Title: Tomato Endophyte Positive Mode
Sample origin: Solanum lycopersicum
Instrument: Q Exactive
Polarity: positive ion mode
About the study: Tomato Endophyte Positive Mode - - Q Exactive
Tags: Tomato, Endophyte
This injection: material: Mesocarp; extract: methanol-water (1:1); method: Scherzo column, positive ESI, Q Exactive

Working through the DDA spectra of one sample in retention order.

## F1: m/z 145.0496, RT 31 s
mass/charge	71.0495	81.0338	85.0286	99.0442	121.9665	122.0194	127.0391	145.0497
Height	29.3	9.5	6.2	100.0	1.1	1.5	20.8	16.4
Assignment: Fragments: 127.0391 C6H7O3+, 99.0442 C5H7O2+, 85.0286 C4H5O2+, 81.0338 C5H5O+, 71.0495 C4H7O+. Ion formula C6H9O4+; adduct and structure open. Confidence 1.00.

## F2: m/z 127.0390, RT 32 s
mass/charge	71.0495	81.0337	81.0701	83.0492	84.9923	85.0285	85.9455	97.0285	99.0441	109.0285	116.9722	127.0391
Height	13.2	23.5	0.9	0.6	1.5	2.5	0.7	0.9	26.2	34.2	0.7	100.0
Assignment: Main product ions: 109.0285 C6H5O2+, 99.0441 C5H7O2+, 85.0285 C4H5O2+, 84.9923 C3HO3+, 81.0337 C5H5O+, 71.0495 C4H7O+. Ion formula C6H7O3+; adduct and structure open. Confidence 1.00.

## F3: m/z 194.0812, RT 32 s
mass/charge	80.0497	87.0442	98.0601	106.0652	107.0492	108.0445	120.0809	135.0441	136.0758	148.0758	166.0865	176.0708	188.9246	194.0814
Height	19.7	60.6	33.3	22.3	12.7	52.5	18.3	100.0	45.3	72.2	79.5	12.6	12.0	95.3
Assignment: Assigned ions: 166.0865 C9H12NO2+, 148.0758 C9H10NO+, 136.0758 C8H10NO+, 135.0441 C8H7O2+, 108.0445 C6H6NO+, 87.0442 C4H7O2+. Ion formula C10H12NO3+; adduct and structure open. Confidence 0.99.

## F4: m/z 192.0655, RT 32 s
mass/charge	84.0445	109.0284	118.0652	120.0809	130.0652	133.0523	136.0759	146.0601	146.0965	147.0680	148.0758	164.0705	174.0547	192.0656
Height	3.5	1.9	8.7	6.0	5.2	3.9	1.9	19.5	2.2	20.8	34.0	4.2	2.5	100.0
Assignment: Assigned ions: 148.0758 C9H10NO+, 146.0601 C9H8NO+. Ion formula C10H10NO3+; adduct and structure open. Confidence 1.00.

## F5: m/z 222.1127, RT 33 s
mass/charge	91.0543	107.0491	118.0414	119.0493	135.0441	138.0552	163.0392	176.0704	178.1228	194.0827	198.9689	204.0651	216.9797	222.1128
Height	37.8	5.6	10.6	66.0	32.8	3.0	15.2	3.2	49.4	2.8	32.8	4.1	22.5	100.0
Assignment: Fragments: 178.1228 C11H16NO+, 119.0493 C8H7O+. Ion formula C12H16NO3+; adduct and structure open. Confidence 0.97.

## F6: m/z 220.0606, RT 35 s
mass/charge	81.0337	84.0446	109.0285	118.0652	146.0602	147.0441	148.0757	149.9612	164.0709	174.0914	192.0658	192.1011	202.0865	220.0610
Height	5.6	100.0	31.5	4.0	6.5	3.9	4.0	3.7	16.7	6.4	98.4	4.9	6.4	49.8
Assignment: Ion formula C11H10NO4+; adduct and structure open. Likely class: Carboxylic acids and derivatives. Confidence 0.99.

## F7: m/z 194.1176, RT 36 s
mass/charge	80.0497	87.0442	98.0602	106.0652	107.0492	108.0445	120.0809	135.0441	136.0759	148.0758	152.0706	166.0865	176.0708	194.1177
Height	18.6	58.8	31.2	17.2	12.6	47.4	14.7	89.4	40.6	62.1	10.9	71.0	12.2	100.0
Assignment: Peaks explained: 166.0865 C9H12NO2+, 148.0758 C9H10NO+, 136.0759 C8H10NO+, 135.0441 C8H7O2+, 108.0445 C6H6NO+, 87.0442 C4H7O2+. Ion formula C11H16NO2+; adduct and structure open. Confidence 1.00.

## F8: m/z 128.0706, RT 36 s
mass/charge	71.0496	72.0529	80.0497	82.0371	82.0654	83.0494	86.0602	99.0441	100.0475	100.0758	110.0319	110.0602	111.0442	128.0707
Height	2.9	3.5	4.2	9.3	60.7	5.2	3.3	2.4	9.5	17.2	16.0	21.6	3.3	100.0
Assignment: Peaks explained: 110.0602 C6H8NO+, 100.0758 C5H10NO+, 82.0654 C5H8N+. Ion formula C6H10NO2+; adduct and structure open. Confidence 1.00.

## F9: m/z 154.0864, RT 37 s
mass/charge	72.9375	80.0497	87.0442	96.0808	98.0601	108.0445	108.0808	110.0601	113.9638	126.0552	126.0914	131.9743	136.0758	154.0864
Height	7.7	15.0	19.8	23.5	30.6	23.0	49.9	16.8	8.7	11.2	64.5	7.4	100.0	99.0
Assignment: Peaks explained: 136.0758 C8H10NO+, 126.0914 C7H12NO+, 108.0808 C7H10N+, 98.0601 C5H8NO+. Ion formula C8H12NO2+; adduct and structure open. Confidence 1.00.

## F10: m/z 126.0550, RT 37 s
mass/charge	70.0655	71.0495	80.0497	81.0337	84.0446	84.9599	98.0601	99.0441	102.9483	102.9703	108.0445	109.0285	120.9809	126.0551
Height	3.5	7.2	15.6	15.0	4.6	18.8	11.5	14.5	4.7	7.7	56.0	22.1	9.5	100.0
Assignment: Fragments: 109.0285 C6H5O2+, 108.0445 C6H6NO+, 80.0497 C5H6N+. Likely formula C6H7NO2 ([M+H]+, ion C6H8NO2+). Likely class: Phenols. Confidence 0.93.
Ranked candidates for C6H7NO2 [M+H]+: 4-aminobenzene-1,3-diol, Nc1ccc(O)cc1O, p=0.07 | 4-Aminocatechol, Nc1ccc(O)c(O)c1, p=0.07 | 3-aminobenzene-1,2-diol, Nc1cccc(O)c1O, p=0.07 | 2-aminobenzene-1,3-diol, Nc1c(O)cccc1O, p=0.05 | aminohydroquinone, Nc1cc(O)ccc1O, p=0.04 | not listed, p=0.70

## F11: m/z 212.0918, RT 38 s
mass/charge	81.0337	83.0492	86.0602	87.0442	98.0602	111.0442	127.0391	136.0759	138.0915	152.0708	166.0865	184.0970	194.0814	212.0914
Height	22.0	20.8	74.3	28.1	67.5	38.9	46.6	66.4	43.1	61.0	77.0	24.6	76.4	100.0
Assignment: Assigned ions: 194.0814 C10H12NO3+, 166.0865 C9H12NO2+, 86.0602 C4H8NO+. Ion formula C10H14NO4+; adduct and structure open. Confidence 0.99.

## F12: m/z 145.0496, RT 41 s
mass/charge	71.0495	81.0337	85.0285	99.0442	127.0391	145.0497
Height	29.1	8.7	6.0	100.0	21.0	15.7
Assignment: Fragment formulas: 127.0391 C6H7O3+, 99.0442 C5H7O2+, 71.0495 C4H7O+. Ion formula C6H9O4+; adduct and structure open. Confidence 1.00.

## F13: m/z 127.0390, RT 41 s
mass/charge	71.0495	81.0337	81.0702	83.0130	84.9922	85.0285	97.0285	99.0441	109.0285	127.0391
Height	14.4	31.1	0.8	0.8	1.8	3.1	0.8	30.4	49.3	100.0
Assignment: Peaks explained: 109.0285 C6H5O2+, 81.0337 C5H5O+. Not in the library, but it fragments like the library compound (Cc1cc(O)c(C)o1) offset by +13.9793 = +O -H2. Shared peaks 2, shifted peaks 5. That gives C6H6O3 ([M+H]+). Probably CH2 oxidized to a carbonyl; the site is not known. The formula is firmer than the structure. Co-elutes with F11, which gives this ion as a fragment: possibly formed in the source.

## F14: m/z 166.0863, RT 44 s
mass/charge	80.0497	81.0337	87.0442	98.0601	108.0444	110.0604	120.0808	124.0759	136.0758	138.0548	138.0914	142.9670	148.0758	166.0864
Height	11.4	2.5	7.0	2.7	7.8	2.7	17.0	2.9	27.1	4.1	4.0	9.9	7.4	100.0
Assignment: Main product ions: 136.0758 C8H10NO+, 120.0808 C8H10N+, 80.0497 C5H6N+. Ion formula C9H12NO2+; adduct and structure open. Confidence 0.99.

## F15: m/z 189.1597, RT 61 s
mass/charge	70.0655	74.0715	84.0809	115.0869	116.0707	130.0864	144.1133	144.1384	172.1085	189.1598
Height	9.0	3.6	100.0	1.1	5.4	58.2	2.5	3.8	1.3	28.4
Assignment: Peaks explained: 130.0864 C6H12NO2+, 116.0707 C5H10NO2+, 84.0809 C5H10N+, 70.0655 C4H8N+. Ion formula C9H21N2O2+; adduct and structure open. Likely class: Carboxylic acids and derivatives. Confidence 1.00.

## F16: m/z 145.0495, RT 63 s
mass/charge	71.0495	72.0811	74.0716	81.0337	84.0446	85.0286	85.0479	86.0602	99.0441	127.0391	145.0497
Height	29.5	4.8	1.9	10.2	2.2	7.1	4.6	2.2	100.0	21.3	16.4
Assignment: Main product ions: 127.0391 C6H7O3+, 99.0441 C5H7O2+, 85.0286 C4H5O2+, 81.0337 C5H5O+, 71.0495 C4H7O+. Ion formula C6H9O4+; adduct and structure open. Confidence 1.00.

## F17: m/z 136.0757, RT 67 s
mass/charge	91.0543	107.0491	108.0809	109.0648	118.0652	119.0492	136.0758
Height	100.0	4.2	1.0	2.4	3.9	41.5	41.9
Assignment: Main product ions: 119.0492 C8H7O+, 107.0491 C7H7O+, 91.0543 C7H7+. Ion formula C8H10NO+; adduct and structure open. Confidence 1.00.

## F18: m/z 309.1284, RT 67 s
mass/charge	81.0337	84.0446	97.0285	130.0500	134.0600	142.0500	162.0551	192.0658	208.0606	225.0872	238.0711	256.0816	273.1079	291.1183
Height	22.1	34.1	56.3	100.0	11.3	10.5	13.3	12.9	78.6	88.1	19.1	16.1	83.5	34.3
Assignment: Assigned ions: 225.0872 C10H13N2O4+, 130.0500 C5H8NO3+. Likely formula C11H20N2O8 ([M+H]+, ion C11H21N2O8+). Likely class: Carboxylic acids and derivatives. Confidence 1.00.
Ranked candidates for C11H20N2O8 [M+H]+: NC(=O)CCC(NCC(=O)C(O)C(O)C(O)CO)C(=O)O, p=0.45 | NC(=O)CCC(NC(C=O)C(O)C(O)C(O)CO)C(=O)O (in silico), p=0.03 | not listed, p=0.52

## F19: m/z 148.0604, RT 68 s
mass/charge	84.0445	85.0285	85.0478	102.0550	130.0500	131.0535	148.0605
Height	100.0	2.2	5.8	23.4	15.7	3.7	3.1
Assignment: Fragment formulas: 130.0500 C5H8NO3+, 102.0550 C4H8NO2+, 85.0285 C4H5O2+, 84.0445 C4H6NO+. [M+H]+ of glutamic acid (C5H9NO4); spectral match. NC(CCC(=O)O)C(=O)O. Belongs to Carboxylic acids and derivatives.

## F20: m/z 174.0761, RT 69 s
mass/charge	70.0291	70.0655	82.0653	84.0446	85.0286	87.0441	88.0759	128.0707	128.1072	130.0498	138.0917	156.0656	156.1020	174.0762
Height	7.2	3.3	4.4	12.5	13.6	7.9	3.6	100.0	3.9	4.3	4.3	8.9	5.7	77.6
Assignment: Assigned ions: 156.0656 C7H10NO3+, 130.0498 C5H8NO3+, 128.0707 C6H10NO2+, 85.0286 C4H5O2+, 84.0446 C4H6NO+, 82.0653 C5H8N+. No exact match. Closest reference: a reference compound, CCCNC(CCC(=O)O)C(=O)O ([M+H]+ 190.1074), shifted by -16.0313 (-CH4). (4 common, 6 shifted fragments) So [M+H]+ of C7H11NO4. Treat the relationship as a lead only.

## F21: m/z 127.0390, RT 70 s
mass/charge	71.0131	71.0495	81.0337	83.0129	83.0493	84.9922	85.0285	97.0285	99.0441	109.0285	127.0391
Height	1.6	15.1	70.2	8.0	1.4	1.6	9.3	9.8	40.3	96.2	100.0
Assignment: Main product ions: 109.0285 C6H5O2+, 99.0441 C5H7O2+, 81.0337 C5H5O+. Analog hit: a known compound | Cc1cc(O)c(C)o1 | [M+H]+ | delta +13.9793 | +O -H2. (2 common, 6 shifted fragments) Likely C6H6O3, observed as [M+H]+. Suggests CH2 oxidized to a carbonyl. Treat the relationship as a lead only.

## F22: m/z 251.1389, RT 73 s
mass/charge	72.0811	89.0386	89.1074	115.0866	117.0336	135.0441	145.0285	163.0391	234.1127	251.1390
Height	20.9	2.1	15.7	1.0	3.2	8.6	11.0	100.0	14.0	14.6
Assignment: Losses: H3N (ammonia) to 234.1127, C9H6O3 (a caffeoyl unit) to 89.1074. Diagnostic: 163.0391 caffeoyl acylium. [M+H]+, C13H18N2O3, NCCCCNC(=O)C=Cc1ccc(O)c(O)c1, Caffeoyl putrescin [level 2]. Belongs to Phenylpropanoids and polyketides > Cinnamic acids and derivatives.

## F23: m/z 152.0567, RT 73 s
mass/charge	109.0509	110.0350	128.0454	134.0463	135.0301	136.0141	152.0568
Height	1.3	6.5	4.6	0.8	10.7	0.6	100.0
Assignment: Fragment formulas: 135.0301 C5H3N4O+, 134.0463 C5H4N5+, 110.0350 C4H4N3O+, 109.0509 C4H5N4+. Level 2: guanine | C5H5N5O | [M+H]+ | Nc1nc(O)c2[nH]cnc2n1. Belongs to Organoheterocyclic compounds / Imidazopyrimidines.

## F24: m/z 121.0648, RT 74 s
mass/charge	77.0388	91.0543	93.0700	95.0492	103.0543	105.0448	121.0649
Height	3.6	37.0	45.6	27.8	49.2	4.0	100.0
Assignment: Peaks explained: 103.0543 C8H7+, 93.0700 C7H9+. Ion formula C8H9O+; adduct and structure open. Confidence 1.00.

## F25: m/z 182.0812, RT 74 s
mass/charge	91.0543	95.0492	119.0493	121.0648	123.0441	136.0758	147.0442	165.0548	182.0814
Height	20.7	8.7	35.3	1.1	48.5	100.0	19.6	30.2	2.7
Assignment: Neutral losses: H3N (ammonia) to 165.0548, CH2O2 (formic acid (or H2O + CO)) to 136.0758. Characteristic ions: 136.0758 tyrosine immonium, 91.0543 benzyl/tropylium. [M+H]+ of Tyrosine (C9H11NO3); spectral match. C(N)(Cc1ccc(O)cc1)C(=O)O. (Organic acids and derivatives > Carboxylic acids and derivatives)

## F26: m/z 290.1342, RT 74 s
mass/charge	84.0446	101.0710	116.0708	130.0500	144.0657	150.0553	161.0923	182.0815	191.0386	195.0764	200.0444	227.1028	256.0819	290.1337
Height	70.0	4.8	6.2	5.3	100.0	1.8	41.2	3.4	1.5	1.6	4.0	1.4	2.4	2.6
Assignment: Fragments: 161.0923 C6H13N2O3+, 144.0657 C6H10NO3+, 116.0708 C5H10NO2+, 84.0446 C4H6NO+. Level 3: related to the [M+H]+ ion of gamma-Glutamylglutamine, NC(=O)CCC(NC(=O)CCC(N)C(=O)O)C(=O)O, with +CH2 (+14.0157 Da). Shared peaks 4, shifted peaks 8. That gives C11H19N3O6 ([M+H]+). Most simply one more CH2 (methylated form or homolog), position undetermined.

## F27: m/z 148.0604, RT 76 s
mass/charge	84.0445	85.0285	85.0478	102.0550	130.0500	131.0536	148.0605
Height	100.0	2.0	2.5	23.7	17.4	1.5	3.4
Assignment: Fragments: 130.0500 C5H8NO3+, 102.0550 C4H8NO2+, 85.0285 C4H5O2+, 84.0445 C4H6NO+. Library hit: glutamic acid; C5H9NO4; [M+H]+; NC(CCC(=O)O)C(=O)O. Compound class: Carboxylic acids and derivatives.

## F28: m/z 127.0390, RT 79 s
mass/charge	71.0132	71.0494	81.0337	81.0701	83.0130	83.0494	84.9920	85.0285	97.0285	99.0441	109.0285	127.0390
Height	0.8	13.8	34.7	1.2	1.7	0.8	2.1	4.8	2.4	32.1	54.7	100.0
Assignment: Assigned ions: 109.0285 C6H5O2+, 99.0441 C5H7O2+, 81.0337 C5H5O+, 71.0494 C4H7O+. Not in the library, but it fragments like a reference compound (Cc1cc(O)c(C)o1) offset by +13.9793 = +O -H2. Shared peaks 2, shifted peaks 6. So [M+H]+ of C6H6O3. Probably CH2 oxidized to a carbonyl; the site is not known. Treat the relationship as a lead only.

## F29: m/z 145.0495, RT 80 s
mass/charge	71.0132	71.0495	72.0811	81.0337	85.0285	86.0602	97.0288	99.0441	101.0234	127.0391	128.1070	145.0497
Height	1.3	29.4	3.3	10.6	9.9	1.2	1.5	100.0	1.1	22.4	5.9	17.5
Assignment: Assigned ions: 127.0391 C6H7O3+, 99.0441 C5H7O2+, 85.0285 C4H5O2+, 81.0337 C5H5O+, 71.0495 C4H7O+. Ion formula C6H9O4+; adduct and structure open. Confidence 1.00.

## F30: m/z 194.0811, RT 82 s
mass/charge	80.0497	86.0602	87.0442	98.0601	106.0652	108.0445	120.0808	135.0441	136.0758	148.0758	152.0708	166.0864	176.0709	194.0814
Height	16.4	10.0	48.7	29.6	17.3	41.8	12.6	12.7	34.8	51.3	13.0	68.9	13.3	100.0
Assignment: Peaks explained: 166.0864 C9H12NO2+, 148.0758 C9H10NO+, 87.0442 C4H7O2+. Ion formula C10H12NO3+; adduct and structure open. Confidence 0.99.
Ranked candidates: 4-[2-formyl-5-(hydroxymethyl)pyrrol-1-yl]butanoic acid, O=Cc1ccc(CO)n1CCCC(=O)O as [M+H-H2O]+, p=0.34 | CCC1C(=O)OCc2ccc(C=O)n21 as [M+H]+, p=0.09 | not listed, p=0.57

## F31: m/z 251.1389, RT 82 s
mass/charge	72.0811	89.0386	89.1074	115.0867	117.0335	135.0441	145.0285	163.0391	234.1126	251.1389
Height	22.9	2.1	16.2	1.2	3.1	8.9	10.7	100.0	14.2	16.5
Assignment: Peaks explained: 234.1126 C13H16NO3+, 163.0391 C9H7O3+, 135.0441 C8H7O2+, 117.0335 C8H5O+, 89.1074 C4H13N2+, 72.0811 C4H10N+. Neutral formula C13H18N2O3 ([M+H]+); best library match Caffeoyl putrescin, SMILES NCCCCNC(=O)C=Cc1ccc(O)c(O)c1. (Phenylpropanoids and polyketides > Cinnamic acids and derivatives)

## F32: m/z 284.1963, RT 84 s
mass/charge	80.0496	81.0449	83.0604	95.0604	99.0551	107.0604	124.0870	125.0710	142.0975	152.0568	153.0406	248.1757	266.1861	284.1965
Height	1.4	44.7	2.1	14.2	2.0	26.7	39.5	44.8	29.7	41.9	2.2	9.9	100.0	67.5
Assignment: Fragments: 266.1861 C14H24N3O2+, 125.0710 C6H9N2O+, 81.0449 C4H5N2+. Likely formula C14H25N3O3 ([M+H]+, ion C14H26N3O3+). Confidence 0.99.
Ranked candidates for C14H25N3O3 [M+H]+: CCCCCC(O)CC(=O)NC(CO)Cc1cnc[nH]1 (in silico), p=0.07 | CCC(O)CCCCC(=O)NC(CO)Cc1cnc[nH]1 (in silico), p=0.03 | O=C(CCCCCCCO)NC(CO)Cc1cnc[nH]1 (in silico), p=0.03 | not listed, p=0.87

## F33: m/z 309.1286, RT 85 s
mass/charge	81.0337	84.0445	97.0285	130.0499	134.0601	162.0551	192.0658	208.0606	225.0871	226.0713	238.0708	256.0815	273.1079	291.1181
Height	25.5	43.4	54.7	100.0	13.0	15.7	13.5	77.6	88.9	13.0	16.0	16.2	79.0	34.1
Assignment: Main product ions: 273.1079 C11H17N2O6+, 225.0871 C10H13N2O4+, 130.0499 C5H8NO3+. Likely formula C11H20N2O8 ([M+H]+, ion C11H21N2O8+). Likely class: Carboxylic acids and derivatives. Confidence 0.99.
Ranked candidates for C11H20N2O8 [M+H]+: NC(=O)CCC(NCC(=O)C(O)C(O)C(O)CO)C(=O)O, p=0.45 | NC(=O)CCC(NC(C=O)C(O)C(O)C(O)CO)C(=O)O (in silico), p=0.03 | not listed, p=0.52
